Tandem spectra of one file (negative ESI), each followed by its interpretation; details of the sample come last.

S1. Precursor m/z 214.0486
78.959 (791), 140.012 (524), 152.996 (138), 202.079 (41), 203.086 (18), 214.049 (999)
Composition C5H13NO6P-; not identified further. Estimated probability 1.00. It comes off at 424 s. Energy setting: 33.
Fragment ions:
214.049: C5H13NO6P- precursor
152.996: C3H6O5P- loss of C2H7NO
140.012: C2H7NO4P- loss of C3H6O2
78.959: O3P-

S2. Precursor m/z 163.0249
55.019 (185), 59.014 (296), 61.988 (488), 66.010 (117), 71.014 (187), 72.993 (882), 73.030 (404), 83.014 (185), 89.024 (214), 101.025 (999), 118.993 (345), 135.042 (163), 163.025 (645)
Composition C5H7O6-; not identified further. Estimated probability 1.00. It comes off at 387 s. Energy setting: 33.
Fragment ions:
163.025: C5H7O6- precursor
101.025: C4H5O3- loss of CH2O3
89.024: C3H5O3- loss of C2H2O3
83.014: C4H3O2- loss of CH4O4
73.030: C3H5O2- loss of C2H2O4
72.993: C2HO3- loss of C3H6O3
71.014: C3H3O2- loss of C2H4O4
59.014: C2H3O2-
55.019: C3H3O-

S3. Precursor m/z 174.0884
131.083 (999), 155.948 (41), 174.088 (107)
Ion C6H12N3O3-, likely [M-H]- of C6H13N3O3; structure open. Estimated probability 0.99. It comes off at 427 s. Energy setting: 33.
Fragment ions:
174.088: C6H12N3O3- precursor
131.083: C5H11N2O2- loss of HNCO
Chance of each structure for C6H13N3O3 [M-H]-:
Citrulline, NC(=O)NCCCC(N)C(=O)O: 37%
none of these: 63%

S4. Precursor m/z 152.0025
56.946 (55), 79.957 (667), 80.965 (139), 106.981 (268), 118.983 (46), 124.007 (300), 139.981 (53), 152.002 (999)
Ion C3H6NO4S-, likely [M-H]- of C3H7NO4S; structure open. Estimated probability 0.95. It comes off at 409 s. Energy setting: 33.
Fragment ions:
152.002: C3H6NO4S- precursor
124.007: C2H6NO3S- loss of CO
106.981: C2H3O3S- loss of CH3NO
80.965: HO3S- loss of C3H5NO
Chance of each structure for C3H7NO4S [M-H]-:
2-formamidoethanesulfonic acid, O=CNCCS(=O)(=O)O (in silico): 19%
none of these: 81%

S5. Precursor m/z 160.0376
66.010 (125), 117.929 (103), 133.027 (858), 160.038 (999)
Ion C5H2N7-, likely [M-H]- of C5H3N7; structure open. Estimated probability 0.99. It comes off at 364 s. Energy setting: 33.
Chance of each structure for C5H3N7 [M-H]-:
N#CNc1nc(N)nc(C#N)n1 (in silico): 13%
[4-(cyanoamino)-1,3,5-triazin-2-yl]cyanamide, N#CNc1ncnc(NC#N)n1: 6%
N#Cc1nnc2ncnn2c1N: 4%
N#Cc1nc(-n2cnnc2)n[nH]1 (in silico): 3%
none of these: 74%

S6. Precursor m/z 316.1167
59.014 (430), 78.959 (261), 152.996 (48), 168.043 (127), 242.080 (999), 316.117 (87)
Composition C10H23NO8P-; not identified further. Estimated probability 1.00. It comes off at 411 s. Energy setting: 33.
Fragment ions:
316.117: C10H23NO8P- precursor
242.080: C7H17NO6P- loss of C3H6O2
168.043: C4H11NO4P-
152.996: C3H6O5P-
78.959: O3P-
59.014: C2H3O2-

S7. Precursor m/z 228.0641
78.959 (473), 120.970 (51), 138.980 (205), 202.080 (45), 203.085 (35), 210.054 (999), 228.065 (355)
Ion C6H15NO6P-, likely [M-H]- of C6H16NO6P; structure open. Likely class: Organic phosphoric acids and derivatives. Estimated probability 0.91. It comes off at 408 s. Energy setting: 33.
Fragment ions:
228.065: C6H15NO6P- precursor
210.054: C6H13NO5P- loss of H2O
138.980: C2H4O5P- loss of C4H11NO
120.970: C2H2O4P-
78.959: O3P-

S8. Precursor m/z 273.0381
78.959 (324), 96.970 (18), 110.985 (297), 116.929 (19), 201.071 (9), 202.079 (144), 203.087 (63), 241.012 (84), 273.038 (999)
Ion C7H14O9P-, likely [M-H]- of C7H15O9P; structure open. Estimated probability 0.99. It comes off at 444 s. Energy setting: 33.
Fragment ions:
273.038: C7H14O9P- precursor
241.012: C6H10O8P- loss of CH4O
110.985: CH4O4P-
96.970: H2O4P-
78.959: O3P-
Chance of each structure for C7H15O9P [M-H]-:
COP(=O)(O)OC1C(O)C(O)C(O)C(O)C1O: 44%
COP(=O)(O)OC1OC(CO)C(O)C(O)C1O: 24%
COP(=O)(O)OCC1OC(O)C(O)C(O)C1O: 5%
COC1OC(COP(=O)(O)O)C(O)C(O)C1O: 5%
none of these: 22%

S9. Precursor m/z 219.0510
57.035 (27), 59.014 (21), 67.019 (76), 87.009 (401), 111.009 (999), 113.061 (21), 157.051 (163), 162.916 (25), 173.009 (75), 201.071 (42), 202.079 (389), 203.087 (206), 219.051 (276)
Ion C8H11O7-, likely [M-H]- of C8H12O7; structure open. Estimated probability 0.99. It comes off at 440 s. Energy setting: 33.
Fragment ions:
219.051: C8H11O7- precursor
173.009: C6H5O6- loss of C2H6O
157.051: C7H9O4- loss of CH2O3
111.009: C5H3O3-
87.009: C3H3O3-
67.019: C4H3O-

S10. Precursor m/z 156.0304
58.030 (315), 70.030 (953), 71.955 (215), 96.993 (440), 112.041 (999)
Ion C6H6NO4-, likely [M-H]- of C6H7NO4; structure open. Estimated probability 0.95. It comes off at 436 s. Energy setting: 33.
Fragment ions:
112.041: C5H6NO2- loss of CO2
96.993: C4HO3- loss of C2H5NO
70.030: C3H4NO- loss of C3H2O3
58.030: C2H4NO- loss of C4H2O3
Chance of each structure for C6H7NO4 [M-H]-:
N-(2,5-dioxooxolan-3-yl)acetamide, CC(=O)NC1CC(=O)OC1=O: 34%
CC(=O)NC(=O)C=CC(=O)O (in silico): 4%
CC(=O)N1C(=O)CC1C(=O)O (in silico): 3%
none of these: 59%

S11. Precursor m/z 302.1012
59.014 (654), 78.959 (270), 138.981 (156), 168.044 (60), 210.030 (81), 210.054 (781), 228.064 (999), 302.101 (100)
Ion C9H21NO8P-, likely [M+CH3COO]- of C7H18NO6P; structure open. Another ion of the same compound would help confirm this. Estimated probability 0.92. It comes off at 409 s. Energy setting: 33.
Fragment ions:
302.101: C9H21NO8P- precursor
228.064: C6H15NO6P- loss of C3H6O2
210.054: C6H13NO5P- loss of C3H8O3
168.044: C4H11NO4P-
138.981: C2H4O5P-
78.959: O3P-
59.014: C2H3O2-

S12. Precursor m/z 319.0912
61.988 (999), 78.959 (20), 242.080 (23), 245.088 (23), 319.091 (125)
Formula only (level 4): ion C8H20N2O9P-; adduct uncertain. It comes off at 412 s. Energy setting: 33.

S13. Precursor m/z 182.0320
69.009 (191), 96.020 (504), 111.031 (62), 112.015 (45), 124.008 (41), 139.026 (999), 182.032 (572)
Ion C5H4N5O3-, likely [M-H]- of C5H5N5O3; structure open. Estimated probability 0.99. It comes off at 350 s. Energy setting: 33.
Fragment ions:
182.032: C5H4N5O3- precursor
139.026: C4H3N4O2- loss of HNCO
112.015: C3H2N3O2- loss of C2H2N2O
96.020: C3H2N3O- loss of C2H2N2O2
69.009: C2HN2O-
Chance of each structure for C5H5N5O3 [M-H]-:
Spiroiminodihydantoin, NC1=NC2(NC(=O)NC2=O)C(=O)N1: 21%
5-amino-3,7-dihydropurine-2,6,8-trione, NC12NC(=O)N=C1NC(=O)NC2=O: 9%
2-amino-4-hydroxy-1,9-dihydropurine-6,8-dione, NC1=NC2(O)NC(=O)N=C2C(=O)N1: 6%
none of these: 64%

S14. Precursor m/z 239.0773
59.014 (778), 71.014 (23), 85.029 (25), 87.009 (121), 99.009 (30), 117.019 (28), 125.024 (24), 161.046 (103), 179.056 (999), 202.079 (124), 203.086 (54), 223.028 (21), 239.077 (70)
Composition C8H15O8-; not identified further. Estimated probability 1.00. It comes off at 418 s. Energy setting: 33.
Fragment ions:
239.077: C8H15O8- precursor
179.056: C6H11O6- loss of C2H4O2
161.046: C6H9O5- loss of C2H6O3
87.009: C3H3O3-
59.014: C2H3O2-

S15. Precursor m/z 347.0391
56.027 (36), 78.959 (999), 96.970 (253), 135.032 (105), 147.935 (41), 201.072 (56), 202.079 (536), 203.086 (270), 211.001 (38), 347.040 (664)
Composition C10H12N4O8P-; not identified further. Estimated probability 1.00. It comes off at 476 s. Energy setting: 33.
Fragment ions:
347.040: C10H12N4O8P- precursor
96.970: H2O4P-
78.959: O3P-

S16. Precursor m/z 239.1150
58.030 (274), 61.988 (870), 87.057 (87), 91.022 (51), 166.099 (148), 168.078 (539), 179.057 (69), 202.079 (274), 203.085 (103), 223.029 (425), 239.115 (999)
Composition C10H15N4O3-; not identified further. Estimated probability 1.00. It comes off at 451 s. Energy setting: 33.
Fragment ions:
239.115: C10H15N4O3- precursor
179.057: C7H7N4O2- loss of C3H8O
168.078: C7H10N3O2- loss of C3H5NO
166.099: C8H12N3O- loss of C2H3NO2
87.057: C3H7N2O-
58.030: C2H4NO-

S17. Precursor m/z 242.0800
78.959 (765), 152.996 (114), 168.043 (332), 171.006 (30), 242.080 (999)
Composition C7H17NO6P-; not identified further. Estimated probability 1.00. It comes off at 410 s. Energy setting: 33.
Fragment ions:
242.080: C7H17NO6P- precursor
168.043: C4H11NO4P- loss of C3H6O2
152.996: C3H6O5P- loss of C4H11NO
78.959: O3P-

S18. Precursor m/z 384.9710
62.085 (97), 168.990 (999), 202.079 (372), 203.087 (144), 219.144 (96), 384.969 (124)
Unknown. It comes off at 455 s. Energy setting: 33.

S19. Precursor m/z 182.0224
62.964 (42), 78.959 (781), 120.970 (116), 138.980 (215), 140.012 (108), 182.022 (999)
Composition C4H9NO5P-; not identified further. Estimated probability 1.00. It comes off at 419 s. Energy setting: 33.
Fragment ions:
182.022: C4H9NO5P- precursor
140.012: C2H7NO4P- loss of C2H2O
138.980: C2H4O5P- loss of C2H5N
120.970: C2H2O4P- loss of C2H7NO
78.959: O3P-

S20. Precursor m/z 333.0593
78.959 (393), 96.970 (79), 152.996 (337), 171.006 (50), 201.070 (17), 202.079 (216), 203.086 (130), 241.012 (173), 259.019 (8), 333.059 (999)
Ion C9H18O11P-, likely [M-H]- of C9H19O11P; structure open. Estimated probability 0.95. It comes off at 470 s. Energy setting: 33.
Fragment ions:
333.059: C9H18O11P- precursor
241.012: C6H10O8P- loss of C3H8O3
171.006: C3H8O6P-
152.996: C3H6O5P-
96.970: H2O4P-
78.959: O3P-
Chance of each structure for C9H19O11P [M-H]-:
Glycerylphosphoinositol, O=P(O)(OCC(O)CO)OC1C(O)C(O)C(O)C(O)C1O: 49%
O=P(O)(OCC(O)CO)OC1OC(CO)C(O)C(O)C1O: 7%
O=P(O)(OC(CO)CO)OC1C(O)C(O)C(O)C(O)C1O (in silico): 3%
none of these: 41%

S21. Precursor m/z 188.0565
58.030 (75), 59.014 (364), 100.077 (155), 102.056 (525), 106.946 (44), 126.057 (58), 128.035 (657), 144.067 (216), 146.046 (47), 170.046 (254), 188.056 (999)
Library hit: N-acetyl-dl-glutamic acid; C7H11NO5; [M-H]-; CC(=O)NC(CCC(=O)O)C(=O)O. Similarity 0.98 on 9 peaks. It comes off at 430 s. Energy setting: 33.
Fragment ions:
188.056: C7H10NO5- precursor
170.046: C7H8NO4- loss of H2O
146.046: C5H8NO4- loss of C2H2O
144.067: C6H10NO3- loss of CO2
128.035: C5H6NO3- (*CC(NC(C)=O)C(=O)O)
126.057: C6H8NO2- loss of CH2O3
102.056: C4H8NO2- loss of C3H2O3
100.077: C5H10NO- loss of C2O4
59.014: C2H3O2- acetate or sugar cross-ring ion
58.030: C2H4NO-

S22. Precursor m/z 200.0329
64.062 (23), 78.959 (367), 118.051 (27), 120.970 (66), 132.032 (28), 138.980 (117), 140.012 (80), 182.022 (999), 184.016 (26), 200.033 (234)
Ion C4H11NO6P-, likely [M-H]- of C4H12NO6P; structure open. Likely class: Organic phosphonic acids and derivatives. Estimated probability 0.96. It comes off at 420 s. Energy setting: 33.
Fragment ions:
200.033: C4H11NO6P- precursor
182.022: C4H9NO5P- loss of H2O
140.012: C2H7NO4P- loss of C2H4O2
138.980: C2H4O5P- loss of C2H7NO
120.970: C2H2O4P- loss of C2H9NO2
78.959: O3P-
Chance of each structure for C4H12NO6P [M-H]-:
NCCOP(=O)(O)OCC(O)O (in silico): 12%
none of these: 88%

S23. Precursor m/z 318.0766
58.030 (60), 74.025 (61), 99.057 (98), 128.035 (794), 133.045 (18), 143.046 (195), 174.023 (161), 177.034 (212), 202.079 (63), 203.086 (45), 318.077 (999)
Composition C11H16N3O6S-; not identified further. Estimated probability 0.98. It comes off at 435 s. Energy setting: 33.
Fragment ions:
318.077: C11H16N3O6S- precursor
177.034: C5H9N2O3S-
174.023: C6H8NO3S-
143.046: C5H7N2O3-
128.035: C5H6NO3-
99.057: C4H7N2O-
74.025: C2H4NO2-
58.030: C2H4NO-

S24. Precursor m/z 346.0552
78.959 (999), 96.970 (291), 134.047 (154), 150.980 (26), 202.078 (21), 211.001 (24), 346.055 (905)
adenosine 5'-monophosphate, C10H14N5O7P, [M-H]-, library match (level 2). SMILES Nc1ncnc2c1ncn2C1OC(COP(=O)(O)O)C(O)C1O Alternative with the same formula: 3'-AMP (Nc1ncnc2c1ncn2C1OC(CO)C(OP(=O)(O)O)C1O). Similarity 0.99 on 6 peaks. It comes off at 461 s. Energy setting: 33.
Fragment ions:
346.055: C10H13N5O7P- precursor
211.001: C5H8O7P-
150.980: C3H4O5P-
134.047: C5H4N5-
96.970: H2O4P-
78.959: O3P-

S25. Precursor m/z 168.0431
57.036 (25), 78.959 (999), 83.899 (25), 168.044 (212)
Ion C4H11NO4P-, likely [M-H]- of C4H12NO4P; structure open. Estimated probability 0.96. It comes off at 412 s. Energy setting: 33.
Fragment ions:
168.044: C4H11NO4P- precursor
78.959: O3P- loss of C4H11NO
Chance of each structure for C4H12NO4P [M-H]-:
Demanyl phosphate, CN(C)CCOP(=O)(O)O: 38%
3-aminobutan-2-yl dihydrogen phosphate, CC(N)C(C)OP(=O)(O)O: 9%
none of these: 53%

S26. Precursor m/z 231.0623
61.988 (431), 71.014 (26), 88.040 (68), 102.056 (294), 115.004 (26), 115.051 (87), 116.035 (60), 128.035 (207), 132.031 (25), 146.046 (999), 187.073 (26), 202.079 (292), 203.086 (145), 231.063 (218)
Composition C8H11N2O6-; not identified further. Estimated probability 1.00. It comes off at 440 s. Energy setting: 33.
Fragment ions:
231.063: C8H11N2O6- precursor
146.046: C5H8NO4- loss of C3H3NO2
128.035: C5H6NO3-
116.035: C4H6NO3-
115.051: C4H7N2O2-
102.056: C4H8NO2-
88.040: C3H6NO2-

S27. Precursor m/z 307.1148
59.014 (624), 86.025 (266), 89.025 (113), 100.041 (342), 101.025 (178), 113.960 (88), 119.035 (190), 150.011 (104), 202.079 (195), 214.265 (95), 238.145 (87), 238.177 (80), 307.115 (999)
Ion C11H19N2O8-, likely [M-H]- of C11H20N2O8; structure open. Estimated probability 0.87. It comes off at 458 s. Energy setting: 33.
Fragment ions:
307.115: C11H19N2O8- precursor
119.035: C4H7O4-
101.025: C4H5O3-
100.041: C4H6NO2-
89.025: C3H5O3-
86.025: C3H4NO2-
59.014: C2H3O2-
Chance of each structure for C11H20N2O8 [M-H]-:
Tn Antigen, CC(=O)NC1C(OCC(N)C(=O)O)OC(CO)C(O)C1O: 25%
none of these: 75%

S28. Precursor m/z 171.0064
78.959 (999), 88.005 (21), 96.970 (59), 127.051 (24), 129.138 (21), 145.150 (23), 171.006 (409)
Ion C3H8O6P-, likely [M-H]- of C3H9O6P; structure open. Estimated probability 1.00. It comes off at 467 s. Energy setting: 33.
Fragment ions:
171.006: C3H8O6P- precursor
96.970: H2O4P- loss of C3H6O2
78.959: O3P- loss of C3H8O3
Chance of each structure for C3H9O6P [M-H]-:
Glycerol 3-phosphate, O=P(O)(O)OCC(O)CO: 36%
Glycerol 2-phosphate, O=P(O)(O)OC(CO)CO: 18%
none of these: 46%

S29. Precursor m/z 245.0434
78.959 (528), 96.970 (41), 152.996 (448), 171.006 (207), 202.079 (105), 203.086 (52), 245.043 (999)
Composition C6H14O8P-; not identified further. Estimated probability 1.00. It comes off at 387 s. Energy setting: 33.
Fragment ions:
245.043: C6H14O8P- precursor
171.006: C3H8O6P- loss of C3H6O2
152.996: C3H6O5P- loss of C3H8O3
96.970: H2O4P-
78.959: O3P-

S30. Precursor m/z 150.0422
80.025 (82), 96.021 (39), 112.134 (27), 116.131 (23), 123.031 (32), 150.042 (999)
Ion C5H4N5O-, likely [M-H]- of C5H5N5O; structure open. Estimated probability 0.92. It comes off at 384 s. Energy setting: 33.
Fragment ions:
150.042: C5H4N5O- precursor
123.031: C4H3N4O- loss of HCN
96.021: C3H2N3O- loss of C2H2N2
80.025: C3H2N3- loss of C2H2N2O
Chance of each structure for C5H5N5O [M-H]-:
2-(4-cyanotriazol-4-yl)acetamide, N#CC1(CC(N)=O)C=NN=N1: 9%
8-Oxo-adenine, Nc1ncnc2nc(O)[nH]c12: 5%
6-aminopurin-4-ol, NC1=NC=NC2(O)N=CN=C12: 5%
none of these: 81%

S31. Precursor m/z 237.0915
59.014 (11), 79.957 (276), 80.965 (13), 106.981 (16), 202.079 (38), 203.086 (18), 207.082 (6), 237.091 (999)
4-(2-Hydroxyethyl)-1-piperazineethanesulfonic acid, C8H18N2O4S, [M-H]-, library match (level 2). SMILES O=S(=O)(O)CCN1CCN(CCO)CC1. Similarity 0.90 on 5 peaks. It comes off at 353 s. Energy setting: 33.
Fragment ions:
237.091: C8H17N2O4S- precursor
106.981: C2H3O3S-
80.965: HO3S-

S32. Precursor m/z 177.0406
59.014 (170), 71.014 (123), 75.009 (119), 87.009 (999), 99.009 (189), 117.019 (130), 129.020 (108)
Composition C6H9O6-; not identified further. Estimated probability 1.00. It comes off at 420 s. Energy setting: 33.
Fragment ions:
129.020: C5H5O4- loss of CH4O2
117.019: C4H5O4- loss of C2H4O2
99.009: C4H3O3- loss of C2H6O3
87.009: C3H3O3- loss of C3H6O3
75.009: C2H3O3-
71.014: C3H3O2-
59.014: C2H3O2-

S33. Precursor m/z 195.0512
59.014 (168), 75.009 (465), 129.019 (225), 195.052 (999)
Gluconic acid, O=C(O)C(O)C(O)C(O)C(O)CO or a close isomer (C6H12O7, [M-H]-). Estimated probability 0.99. It comes off at 411 s. Energy setting: 33.
Fragment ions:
195.052: C6H11O7- precursor
129.019: C5H5O4- loss of CH6O3
75.009: C2H3O3-
59.014: C2H3O2-
Chance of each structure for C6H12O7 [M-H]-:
Gluconic acid, O=C(O)C(O)C(O)C(O)C(O)CO: 99%
none of these: 1%

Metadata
Mass spectrometer: Thermo Orbitrap Exploris 120
Study design: Tests whether loss of TIGAR in intestinal epithelium changes glycolysis and pentose phosphate pathway metabolites in mouse colon. Colon tissue from floxed control and epithelium-specific TIGAR knockout mice was compared with and without DSS-induced colitis, 3 mice per group.
Run type: pooled QC
This injection: chromatography: HILIC; ACQUITY UPLC BEH Amide (150 x 2.1 mm, 1.7 μm); material: Colon
Dataset: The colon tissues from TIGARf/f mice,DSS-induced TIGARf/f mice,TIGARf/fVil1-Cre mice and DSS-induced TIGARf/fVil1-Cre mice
